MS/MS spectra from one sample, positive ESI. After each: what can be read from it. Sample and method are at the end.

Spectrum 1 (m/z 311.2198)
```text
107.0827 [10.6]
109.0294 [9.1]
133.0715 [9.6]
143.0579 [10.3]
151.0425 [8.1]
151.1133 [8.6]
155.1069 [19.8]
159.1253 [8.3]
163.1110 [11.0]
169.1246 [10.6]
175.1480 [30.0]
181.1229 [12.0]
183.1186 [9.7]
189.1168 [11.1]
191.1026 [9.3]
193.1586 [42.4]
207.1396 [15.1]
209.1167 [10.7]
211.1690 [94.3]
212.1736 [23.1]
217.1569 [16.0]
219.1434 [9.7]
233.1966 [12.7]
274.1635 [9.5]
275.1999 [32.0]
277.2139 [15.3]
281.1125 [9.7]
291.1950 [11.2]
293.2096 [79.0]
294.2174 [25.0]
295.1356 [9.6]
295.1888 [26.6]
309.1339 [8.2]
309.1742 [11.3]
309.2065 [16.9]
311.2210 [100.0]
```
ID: Ion formula probably C18H31O4+. Eluted at 3.8 min.
Assigned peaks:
  311.2210 C18H31O4+ (precursor)
  295.1888 C17H27O4+ loss of CH4
  293.2096 C18H29O3+ loss of H2O
  275.1999 C18H27O2+ loss of 2 H2O
  217.1569 C15H21O+ loss of C3H10O3
  211.1690 C13H23O2+
  209.1167 C12H17O3+
  193.1586 C13H21O+
  181.1229 C11H17O2+
  175.1480 C13H19+
  163.1110 C11H15O+
  155.1069 C9H15O2+
  109.0294 C6H5O2+

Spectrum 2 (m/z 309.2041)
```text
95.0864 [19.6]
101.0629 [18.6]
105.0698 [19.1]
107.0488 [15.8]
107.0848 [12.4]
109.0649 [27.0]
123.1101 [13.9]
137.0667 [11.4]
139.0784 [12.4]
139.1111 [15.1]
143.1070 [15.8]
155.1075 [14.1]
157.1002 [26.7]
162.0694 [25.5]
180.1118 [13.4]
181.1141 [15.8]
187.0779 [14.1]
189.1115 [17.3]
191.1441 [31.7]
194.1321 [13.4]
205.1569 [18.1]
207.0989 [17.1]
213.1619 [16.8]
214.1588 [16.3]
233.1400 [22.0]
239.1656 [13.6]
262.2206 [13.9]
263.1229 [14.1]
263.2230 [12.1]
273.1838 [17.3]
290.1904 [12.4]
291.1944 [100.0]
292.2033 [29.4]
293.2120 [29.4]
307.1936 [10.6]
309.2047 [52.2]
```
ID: Ion formula probably C18H29O4+. Eluted at 4.6 min.
Assigned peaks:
  309.2047 C18H29O4+ (precursor)
  291.1944 C18H27O3+ loss of H2O
  273.1838 C18H25O2+ loss of 2 H2O
  239.1656 C14H23O3+ loss of C4H6O
  213.1619 C16H21+ loss of C2H8O4
  205.1569 C14H21O+
  191.1441 C13H19O+
  189.1115 C9H17O4+
  157.1002 C12H13+
  155.1075 C9H15O2+
  143.1070 C8H15O2+
  139.1111 C9H15O+
  109.0649 C7H9O+
  107.0848 C8H11+
  107.0488 C7H7O+
  105.0698 C8H9+
  95.0864 C7H11+

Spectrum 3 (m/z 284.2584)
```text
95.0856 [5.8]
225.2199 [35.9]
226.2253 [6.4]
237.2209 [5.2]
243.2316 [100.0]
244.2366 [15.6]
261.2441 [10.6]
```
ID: The ion is C17H34NO2+. Eluted at 7.3 min.
Assigned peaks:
  243.2316 C15H31O2+ loss of C2H3N
  237.2209 C16H29O+ loss of CH5NO
  225.2199 C15H29O+ loss of C2H5NO
  95.0856 C7H11+

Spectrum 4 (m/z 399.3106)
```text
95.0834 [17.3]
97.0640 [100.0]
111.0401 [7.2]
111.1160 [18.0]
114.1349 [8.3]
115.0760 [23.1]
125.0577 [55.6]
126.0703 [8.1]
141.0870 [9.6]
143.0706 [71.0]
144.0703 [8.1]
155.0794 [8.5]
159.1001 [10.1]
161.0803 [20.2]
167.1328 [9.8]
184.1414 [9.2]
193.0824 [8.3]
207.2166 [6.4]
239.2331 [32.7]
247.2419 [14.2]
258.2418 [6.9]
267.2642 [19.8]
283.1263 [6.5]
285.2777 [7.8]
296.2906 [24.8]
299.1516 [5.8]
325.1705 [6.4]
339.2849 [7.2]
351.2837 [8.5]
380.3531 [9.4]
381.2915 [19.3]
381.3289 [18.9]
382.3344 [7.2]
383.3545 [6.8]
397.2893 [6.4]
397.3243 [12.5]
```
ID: The ion is C23H43O5+. Eluted at 7.8 min.
Assigned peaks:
  285.2777 C18H37O2+
  247.2419 C18H31+
  161.0803 C7H13O4+
  159.1001 C8H15O3+
  143.0706 C7H11O3+
  115.0760 C6H11O2+
  111.1160 C8H15+
  97.0640 C6H9O+

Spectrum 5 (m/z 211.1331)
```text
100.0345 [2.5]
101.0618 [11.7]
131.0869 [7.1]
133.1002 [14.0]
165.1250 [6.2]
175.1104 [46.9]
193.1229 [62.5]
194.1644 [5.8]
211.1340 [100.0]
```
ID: Likely formula C12H18O3 ([M+H]+, ion C12H19O3+). Eluted at 8.4 min.
Assigned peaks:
  211.1340 C12H19O3+ (precursor)
  193.1229 C12H17O2+ loss of H2O
  175.1104 C12H15O+ loss of 2 H2O
  133.1002 C10H13+ loss of C2H6O3

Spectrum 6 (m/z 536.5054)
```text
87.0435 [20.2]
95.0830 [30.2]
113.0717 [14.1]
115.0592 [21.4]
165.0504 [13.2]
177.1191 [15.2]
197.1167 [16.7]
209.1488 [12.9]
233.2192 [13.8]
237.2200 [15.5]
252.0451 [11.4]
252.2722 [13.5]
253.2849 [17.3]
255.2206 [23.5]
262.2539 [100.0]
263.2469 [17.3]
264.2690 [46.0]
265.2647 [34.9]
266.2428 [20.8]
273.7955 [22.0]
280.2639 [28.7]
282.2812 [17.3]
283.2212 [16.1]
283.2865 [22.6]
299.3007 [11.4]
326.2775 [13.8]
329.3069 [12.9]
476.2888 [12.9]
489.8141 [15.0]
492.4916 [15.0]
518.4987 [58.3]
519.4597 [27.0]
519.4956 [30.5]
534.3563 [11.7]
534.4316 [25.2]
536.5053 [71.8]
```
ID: Lipid: Cer 34:2;O2 (C34H65NO3, [M+H]+). Eluted at 9.6 min.
Assigned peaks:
  536.5053 C34H66NO3+ (precursor)
  329.3069 C20H41O3+
  280.2639 C18H34NO+
  264.2690 C18H34N+
  262.2539 C18H32N+
  237.2200 C16H29O+
  197.1167 C11H17O3+
  87.0435 C4H7O2+

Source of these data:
Organism or sample type: Homo sapiens
Acquired on: maXis
Preparation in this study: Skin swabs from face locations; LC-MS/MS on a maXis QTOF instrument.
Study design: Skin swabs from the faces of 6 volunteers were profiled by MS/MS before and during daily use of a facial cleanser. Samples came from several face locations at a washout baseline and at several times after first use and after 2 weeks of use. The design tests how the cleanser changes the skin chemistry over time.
Treatment: Colgate facial cleanser
Material: facial skin swab
Time: day 1, 24 hours after first use
Project: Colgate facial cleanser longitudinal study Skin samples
